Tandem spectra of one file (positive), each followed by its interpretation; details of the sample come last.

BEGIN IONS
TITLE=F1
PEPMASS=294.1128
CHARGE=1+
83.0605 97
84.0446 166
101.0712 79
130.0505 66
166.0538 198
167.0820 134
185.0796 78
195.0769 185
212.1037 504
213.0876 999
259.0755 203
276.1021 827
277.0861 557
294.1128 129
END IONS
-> Likely formula C10H19N3O5S ([M+H]+, ion C10H20N3O5S+). Class: Carboxylic acids and derivatives. RT 9.4 min. Energy setting: 30.
Ranked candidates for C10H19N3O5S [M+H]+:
CS(=O)CCC(NC(=O)C(N)CCC(N)=O)C(=O)O 0.18
other 0.82
Fragment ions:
83.0605 C4H7N2+
84.0446 C4H6NO+
101.0712 C4H9N2O+
130.0505 C5H8NO3+
166.0538 C5H12NO3S+
167.0820 C8H11N2O2+
195.0769 C9H11N2O3+ loss of CH9NO2S
212.1037 C9H14N3O3+ loss of CH6O2S
213.0876 C9H13N2O4+ loss of CH7NOS
259.0755 C10H15N2O4S+ loss of H2O + NH3
276.1021 C10H18N3O4S+ loss of H2O
277.0861 C10H17N2O5S+ loss of NH3
294.1128 C10H20N3O5S+ (precursor)

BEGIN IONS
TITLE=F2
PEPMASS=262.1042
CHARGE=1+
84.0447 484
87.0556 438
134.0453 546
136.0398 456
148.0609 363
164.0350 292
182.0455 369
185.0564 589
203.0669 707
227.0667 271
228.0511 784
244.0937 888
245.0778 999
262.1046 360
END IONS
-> Likely formula C9H15N3O6 ([M+H]+, ion C9H16N3O6+). Class: Carboxylic acids and derivatives. RT 9.4 min. Energy setting: 30.
Ranked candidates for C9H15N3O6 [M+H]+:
Gln-Asp, NC(=O)CCC(N)C(=O)NC(CC(=O)O)C(=O)O 0.22
Asn-Glu, NC(=O)CC(N)C(=O)NC(CCC(=O)O)C(=O)O 0.16
aspartylglutamine, NC(=O)CCC(NC(=O)C(N)CC(=O)O)C(=O)O 0.08
glu-asn, NC(=O)CC(NC(=O)C(N)CCC(=O)O)C(=O)O 0.03
other 0.51
Fragment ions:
84.0447 C4H6NO+
87.0556 C3H7N2O+
134.0453 C4H8NO4+
136.0398 C7H6NO2+
148.0609 C5H10NO4+
164.0350 C8H6NO3+ loss of CH10N2O3
182.0455 C8H8NO4+ loss of CH8N2O2
185.0564 C7H9N2O4+ loss of C2H7NO2
203.0669 C7H11N2O5+ loss of C2H5NO
227.0667 C9H11N2O5+ loss of H2O + NH3
244.0937 C9H14N3O5+ loss of H2O
245.0778 C9H13N2O6+ loss of NH3
262.1046 C9H16N3O6+ (precursor)

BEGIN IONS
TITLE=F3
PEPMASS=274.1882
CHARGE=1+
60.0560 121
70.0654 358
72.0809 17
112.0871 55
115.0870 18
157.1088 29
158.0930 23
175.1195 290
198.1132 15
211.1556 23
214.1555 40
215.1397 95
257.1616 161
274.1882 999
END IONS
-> Likely formula C11H23N5O3 ([M+H]+, ion C11H24N5O3+). Class: Carboxylic acids and derivatives. RT 9.3 min. Energy setting: 30.
Ranked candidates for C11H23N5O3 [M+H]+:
Arg-Val, CC(C)C(NC(=O)C(N)CCCNC(=N)N)C(=O)O 0.20
other 0.80
Fragment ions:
70.0654 C4H8N+
72.0809 C4H10N+
112.0871 C5H10N3+
115.0870 C5H11N2O+
157.1088 C6H13N4O+
158.0930 C6H12N3O2+
175.1195 C6H15N4O2+ loss of C5H9NO
211.1556 C10H19N4O+ loss of CH5NO2
214.1555 C10H20N3O2+ loss of CH4N2O
215.1397 C10H19N2O3+ loss of CH5N3
257.1616 C11H21N4O3+ loss of NH3
274.1882 C11H24N5O3+ (precursor)

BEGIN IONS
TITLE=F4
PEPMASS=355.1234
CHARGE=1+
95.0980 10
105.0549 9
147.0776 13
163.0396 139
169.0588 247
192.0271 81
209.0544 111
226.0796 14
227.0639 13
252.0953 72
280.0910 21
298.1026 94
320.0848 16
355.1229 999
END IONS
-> Likely formula C12H20N4O7 ([M+Na]+, ion C12H20N4NaO7+). RT 9.2 min. Energy setting: 30.
Fragment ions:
163.0396 C9H7O3+
169.0588 C5H10N2NaO3+
192.0271 C7H7NNaO4+
209.0544 C7H10N2NaO4+
226.0796 C7H13N3NaO4+
227.0639 C7H12N2NaO5+
252.0953 C9H15N3NaO4+
280.0910 C10H15N3NaO5+ loss of C2H5NO2
298.1026 C10H17N3NaO6+ loss of C2H3NO
355.1229 C12H20N4NaO7+ (precursor)

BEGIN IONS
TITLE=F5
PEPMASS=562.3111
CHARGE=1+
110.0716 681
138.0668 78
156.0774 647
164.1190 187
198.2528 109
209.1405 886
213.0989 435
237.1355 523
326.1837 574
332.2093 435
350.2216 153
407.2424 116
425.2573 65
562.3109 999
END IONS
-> Likely formula C25H39N9O6 ([M+H]+, ion C25H40N9O6+). Class: Polypeptides. RT 9.4 min. Energy setting: 30.
Ranked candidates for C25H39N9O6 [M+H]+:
CC(C)CC(NC(=O)C(NC(=O)C(N)Cc1cnc[nH]1)C(C)C)C(=O)NCC(=O)NC(Cc1cnc[nH]1)C(=O)O (in silico) 0.14
CCC(C)C(NC(=O)C(NC(=O)C(N)Cc1cnc[nH]1)C(C)C)C(=O)NCC(=O)NC(Cc1cnc[nH]1)C(=O)O (in silico) 0.04
other 0.82
Fragment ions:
110.0716 C5H8N3+
138.0668 C6H8N3O+
156.0774 C6H10N3O2+
164.1190 C9H14N3+
209.1405 C10H17N4O+
213.0989 C8H13N4O3+
237.1355 C11H17N4O2+
332.2093 C17H26N5O2+
562.3109 C25H40N9O6+ (precursor)

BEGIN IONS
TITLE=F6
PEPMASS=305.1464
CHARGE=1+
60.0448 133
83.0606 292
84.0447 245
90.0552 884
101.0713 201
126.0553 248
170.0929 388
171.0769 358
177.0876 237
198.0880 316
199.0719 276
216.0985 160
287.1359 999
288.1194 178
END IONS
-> Likely formula C11H20N4O6 ([M+H]+, ion C11H21N4O6+). RT 9.3 min. Energy setting: 30.
Ranked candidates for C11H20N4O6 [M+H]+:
Gln-Ser-Ala, CC(NC(=O)C(CO)NC(=O)C(N)CCC(N)=O)C(=O)O 0.44
other 0.56
Fragment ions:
60.0448 C2H6NO+
83.0606 C4H7N2+
84.0447 C4H6NO+
90.0552 C3H8NO2+
101.0713 C4H9N2O+
126.0553 C6H8NO2+
170.0929 C7H12N3O2+
171.0769 C7H11N2O3+
177.0876 C6H13N2O4+
198.0880 C8H12N3O3+
199.0719 C8H11N2O4+
216.0985 C8H14N3O4+ loss of C3H7NO2
287.1359 C11H19N4O5+ loss of H2O
288.1194 C11H18N3O6+ loss of NH3

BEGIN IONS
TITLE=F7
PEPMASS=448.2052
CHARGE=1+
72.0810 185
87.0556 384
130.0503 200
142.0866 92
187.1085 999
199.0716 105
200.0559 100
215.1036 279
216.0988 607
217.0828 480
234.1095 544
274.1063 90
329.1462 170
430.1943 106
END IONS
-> Likely formula C17H29N5O9 ([M+H]+, ion C17H30N5O9+). Class: Polypeptides. RT 9.4 min. Energy setting: 30.
Ranked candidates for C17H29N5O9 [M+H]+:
CC(C)C(NC(=O)C(N)CC(=O)O)C(=O)NC(CC(N)=O)C(=O)NC(C(=O)O)C(C)O (in silico) 0.18
other 0.82
Fragment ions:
72.0810 C4H10N+
87.0556 C3H7N2O+
130.0503 C5H8NO3+
142.0866 C7H12NO2+
187.1085 C8H15N2O3+
199.0716 C8H11N2O4+
200.0559 C8H10NO5+
215.1036 C9H15N2O4+
216.0988 C8H14N3O4+
217.0828 C8H13N2O5+
234.1095 C8H16N3O5+
329.1462 C13H21N4O6+
430.1943 C17H28N5O8+ loss of H2O

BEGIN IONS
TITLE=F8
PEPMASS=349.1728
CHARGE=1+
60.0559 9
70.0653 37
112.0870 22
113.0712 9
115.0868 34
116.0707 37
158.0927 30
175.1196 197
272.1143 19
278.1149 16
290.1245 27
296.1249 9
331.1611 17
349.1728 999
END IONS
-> Likely formula C13H24N4O7 ([M+H]+, ion C13H25N4O7+). Class: Carboxylic acids and derivatives. RT 9.3 min. Energy setting: 30.
Ranked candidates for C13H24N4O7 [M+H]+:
N=C(N)NCCCC(NC(=O)C1(O)CC(O)C(O)C(O)C1)C(=O)O (in silico) 0.23
other 0.77
Fragment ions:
70.0653 C4H8N+
112.0870 C5H10N3+
113.0712 C5H9N2O+
115.0868 C5H11N2O+
116.0707 C5H10NO2+
158.0927 C6H12N3O2+
175.1196 C6H15N4O2+
272.1143 C12H18NO6+ loss of CH7N3O
278.1149 C13H16N3O4+ loss of H9NO3
290.1245 C12H20NO7+ loss of CH5N3
296.1249 C13H18N3O5+ loss of 2 H2O + NH3
331.1611 C13H23N4O6+ loss of H2O
349.1728 C13H25N4O7+ (precursor)

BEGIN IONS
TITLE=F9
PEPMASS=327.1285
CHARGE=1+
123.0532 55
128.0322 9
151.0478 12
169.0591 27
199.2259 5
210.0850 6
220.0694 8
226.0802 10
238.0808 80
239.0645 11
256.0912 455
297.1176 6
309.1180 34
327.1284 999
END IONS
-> Likely formula C11H20N4O6 ([M+Na]+, ion C11H20N4NaO6+). Class: Polypeptides. RT 9.3 min. Energy setting: 30.
Fragment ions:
123.0532 C4H8N2NaO+
169.0591 C5H10N2NaO3+
238.0808 C8H13N3NaO4+ loss of C3H7NO2
256.0912 C8H15N3NaO5+ loss of C3H5NO
309.1180 C11H18N4NaO5+ loss of H2O
327.1284 C11H20N4NaO6+ (precursor)

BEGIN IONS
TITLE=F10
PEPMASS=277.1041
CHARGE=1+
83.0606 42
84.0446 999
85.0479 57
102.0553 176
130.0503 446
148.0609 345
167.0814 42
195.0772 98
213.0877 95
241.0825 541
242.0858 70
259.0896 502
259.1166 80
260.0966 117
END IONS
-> Likely formula C10H16N2O7 ([M+H]+, ion C10H17N2O7+). Class: Carboxylic acids and derivatives. RT 9.3 min. Energy setting: 30.
Ranked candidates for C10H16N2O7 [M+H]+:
Glu-glu, NC(CCC(=O)O)C(=O)NC(CCC(=O)O)C(=O)O 0.19
.gamma.-Glutamyl-L-glutamic Acid, NC(CCC(=O)NC(CCC(=O)O)C(=O)O)C(=O)O 0.04
other 0.77
Fragment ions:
83.0606 C4H7N2+
84.0446 C4H6NO+
102.0553 C4H8NO2+
130.0503 C5H8NO3+
148.0609 C5H10NO4+
167.0814 C8H11N2O2+
195.0772 C9H11N2O3+ loss of CH6O4
213.0877 C9H13N2O4+ loss of CH2O2 + H2O
241.0825 C10H13N2O5+ loss of 2 H2O

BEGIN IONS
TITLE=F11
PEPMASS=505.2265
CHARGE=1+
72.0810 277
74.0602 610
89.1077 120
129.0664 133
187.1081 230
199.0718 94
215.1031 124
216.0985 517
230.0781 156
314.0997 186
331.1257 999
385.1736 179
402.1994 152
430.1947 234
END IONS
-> Likely formula C19H32N6O10 ([M+H]+, ion C19H33N6O10+). Class: Carboxylic acids and derivatives. RT 9.4 min. Energy setting: 30.
Ranked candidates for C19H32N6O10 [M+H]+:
CC(C)C(NC(=O)C(CC(=O)O)NC(=O)C(CC(N)=O)NC(=O)C(N)C(C)O)C(=O)NCC(=O)O (in silico) 0.20
other 0.80
Fragment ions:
72.0810 C4H10N+
74.0602 C3H8NO+
89.1077 C4H13N2+
129.0664 C5H9N2O2+
187.1081 C8H15N2O3+
199.0718 C8H11N2O4+
215.1031 C9H15N2O4+
216.0985 C8H14N3O4+
230.0781 C8H12N3O5+
314.0997 C12H16N3O7+
331.1257 C12H19N4O7+
385.1736 C16H25N4O7+
402.1994 C16H28N5O7+
430.1947 C17H28N5O8+ loss of C2H5NO2

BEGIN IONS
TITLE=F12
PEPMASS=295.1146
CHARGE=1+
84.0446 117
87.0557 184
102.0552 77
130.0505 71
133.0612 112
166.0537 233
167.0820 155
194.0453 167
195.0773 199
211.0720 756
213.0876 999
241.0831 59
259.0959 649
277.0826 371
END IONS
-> Likely formula C10H18N2O8 ([M+H]+, ion C10H19N2O8+). RT 9.4 min. Energy setting: 30.
Ranked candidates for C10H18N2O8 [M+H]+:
Fructose-asparagine, NC(=O)CC(NCC(=O)C(O)C(O)C(O)CO)C(=O)O 0.21
NC(=O)CC(NCC1(O)OCC(O)C(O)C1O)C(=O)O 0.04
NC(=O)CC(NC(C=O)C(O)C(O)C(O)CO)C(=O)O (in silico) 0.04
other 0.71
Fragment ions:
84.0446 C4H6NO+
87.0557 C3H7N2O+
102.0552 C4H8NO2+
130.0505 C5H8NO3+
133.0612 C4H9N2O3+
167.0820 C8H11N2O2+
194.0453 C9H8NO4+
195.0773 C9H11N2O3+
211.0720 C9H11N2O4+ loss of CH8O4
213.0876 C9H13N2O4+ loss of CH6O4
241.0831 C10H13N2O5+ loss of 3 H2O

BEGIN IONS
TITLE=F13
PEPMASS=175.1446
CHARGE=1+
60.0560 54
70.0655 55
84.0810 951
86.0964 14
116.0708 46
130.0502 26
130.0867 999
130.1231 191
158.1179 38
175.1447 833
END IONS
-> Likely formula C8H18N2O2 ([M+H]+, ion C8H19N2O2+). Class: Carboxylic acids and derivatives. RT 9.3 min. Energy setting: 30.
Ranked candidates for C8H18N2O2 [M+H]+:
N6,N6-Dimethyllysine, CN(C)CCCCC(N)C(=O)O 0.38
2-amino-6-(ethylamino)hexanoic acid, CCNCCCCC(N)C(=O)O 0.05
other 0.57
Fragment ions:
70.0655 C4H8N+
84.0810 C5H10N+ loss of C3H9NO2
116.0708 C5H10NO2+ loss of C3H9N
130.0867 C6H12NO2+ loss of C2H7N
130.1231 C7H16NO+ loss of CH3NO
175.1447 C8H19N2O2+ (precursor)

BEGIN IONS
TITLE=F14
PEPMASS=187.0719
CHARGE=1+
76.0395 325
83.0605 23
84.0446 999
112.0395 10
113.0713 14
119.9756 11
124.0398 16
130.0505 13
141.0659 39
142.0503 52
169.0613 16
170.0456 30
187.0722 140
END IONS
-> Ion formula C7H11N2O4+; adduct and structure open. Class: Carboxylic acids and derivatives. RT 9.2 min. Energy setting: 30.
Fragment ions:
76.0395 C2H6NO2+
84.0446 C4H6NO+
142.0503 C6H8NO3+ loss of CH3NO
187.0722 C7H11N2O4+ (precursor)

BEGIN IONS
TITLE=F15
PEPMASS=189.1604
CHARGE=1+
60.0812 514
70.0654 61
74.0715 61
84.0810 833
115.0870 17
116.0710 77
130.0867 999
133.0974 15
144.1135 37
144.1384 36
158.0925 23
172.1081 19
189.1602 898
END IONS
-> Ion formula C9H21N2O2+; adduct and structure open. Class: Carboxylic acids and derivatives. RT 9.4 min. Energy setting: 30.
Fragment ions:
60.0812 C3H10N+
70.0654 C4H8N+
84.0810 C5H10N+
116.0710 C5H10NO2+ loss of C4H11N
130.0867 C6H12NO2+ loss of C3H9N
189.1602 C9H21N2O2+ (precursor)

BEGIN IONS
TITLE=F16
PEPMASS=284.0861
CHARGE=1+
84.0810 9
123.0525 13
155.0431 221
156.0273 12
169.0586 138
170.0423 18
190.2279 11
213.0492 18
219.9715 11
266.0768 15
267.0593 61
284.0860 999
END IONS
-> Likely formula C9H15N3O6 ([M+Na]+, ion C9H15N3NaO6+). RT 9.4 min. Energy setting: 30.
Fragment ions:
84.0810 C5H10N+
123.0525 C4H8N2NaO+
155.0431 C4H8N2NaO3+
156.0273 C4H7NNaO4+
169.0586 C5H10N2NaO3+
170.0423 C5H9NNaO4+
213.0492 C6H10N2NaO5+ loss of C3H5NO
267.0593 C9H12N2NaO6+ loss of NH3
284.0860 C9H15N3NaO6+ (precursor)

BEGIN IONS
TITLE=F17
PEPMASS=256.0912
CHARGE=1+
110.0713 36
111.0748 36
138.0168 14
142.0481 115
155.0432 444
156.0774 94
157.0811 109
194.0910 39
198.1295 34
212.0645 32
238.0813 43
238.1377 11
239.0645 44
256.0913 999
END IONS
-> Likely formula C8H15N3O5 ([M+Na]+, ion C8H15N3NaO5+). Class: Carboxylic acids and derivatives. RT 9.3 min. Energy setting: 30.
Ranked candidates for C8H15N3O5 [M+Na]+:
Asn-Thr, CC(O)C(NC(=O)C(N)CC(N)=O)C(=O)O 0.15
other 0.85
Fragment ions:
110.0713 C5H8N3+
142.0481 C4H9NNaO3+
155.0432 C4H8N2NaO3+
156.0774 C6H10N3O2+
194.0910 C7H13N3NaO2+ loss of CH2O3
212.0645 C6H11N3NaO4+ loss of C2H4O
238.0813 C8H13N3NaO4+ loss of H2O
239.0645 C8H12N2NaO5+ loss of NH3
256.0913 C8H15N3NaO5+ (precursor)

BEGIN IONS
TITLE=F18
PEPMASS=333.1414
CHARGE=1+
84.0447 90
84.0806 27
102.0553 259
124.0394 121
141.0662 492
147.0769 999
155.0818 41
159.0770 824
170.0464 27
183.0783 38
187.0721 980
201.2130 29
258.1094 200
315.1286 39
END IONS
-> Likely formula C12H20N4O7 ([M+H]+, ion C12H21N4O7+). Class: Polypeptides. RT 9.2 min. Energy setting: 30.
Fragment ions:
84.0447 C4H6NO+
102.0553 C4H8NO2+
124.0394 C6H6NO2+
141.0662 C6H9N2O2+
147.0769 C5H11N2O3+
155.0818 C7H11N2O2+
159.0770 C6H11N2O3+
187.0721 C7H11N2O4+
258.1094 C10H16N3O5+ loss of C2H5NO2

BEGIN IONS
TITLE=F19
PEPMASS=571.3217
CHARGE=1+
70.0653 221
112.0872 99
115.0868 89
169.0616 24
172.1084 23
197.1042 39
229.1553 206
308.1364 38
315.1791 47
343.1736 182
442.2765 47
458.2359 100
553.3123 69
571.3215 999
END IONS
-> Likely formula C24H42N8O8 ([M+H]+, ion C24H43N8O8+). Class: Polypeptides. RT 9.2 min. Energy setting: 30.
Fragment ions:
70.0653 C4H8N+
112.0872 C5H10N3+
115.0868 C5H11N2O+
169.0616 C7H9N2O3+
172.1084 C7H14N3O2+
197.1042 C8H13N4O2+
229.1553 C11H21N2O3+
308.1364 C13H18N5O4+
315.1791 C12H23N6O4+
343.1736 C13H23N6O5+
458.2359 C18H32N7O7+
553.3123 C24H41N8O7+ loss of H2O
571.3215 C24H43N8O8+ (precursor)

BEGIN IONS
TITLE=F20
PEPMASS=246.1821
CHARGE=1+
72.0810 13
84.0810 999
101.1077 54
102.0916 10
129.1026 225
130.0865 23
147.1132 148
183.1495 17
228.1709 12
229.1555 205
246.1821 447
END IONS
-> Likely formula C11H23N3O3 ([M+H]+, ion C11H24N3O3+). Class: Carboxylic acids and derivatives. RT 9.3 min. Energy setting: 30.
Ranked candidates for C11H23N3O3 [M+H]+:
Lysylvaline, CC(C)C(NC(=O)C(N)CCCCN)C(=O)O 0.30
Valyllysine, CC(C)C(N)C(=O)NC(CCCCN)C(=O)O 0.05
other 0.65
Fragment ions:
84.0810 C5H10N+
101.1077 C5H13N2+
129.1026 C6H13N2O+
147.1132 C6H15N2O2+ loss of C5H9NO
229.1555 C11H21N2O3+ loss of NH3
246.1821 C11H24N3O3+ (precursor)

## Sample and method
Organism or sample type: Homo sapiens
MS platform: Thermo Q Exactive Plus Orbitrap
Material: jejunum lumen supernatant
Time: time point 4
Method: HILIC, positive mode
Run details: factor: Time point 4
Project: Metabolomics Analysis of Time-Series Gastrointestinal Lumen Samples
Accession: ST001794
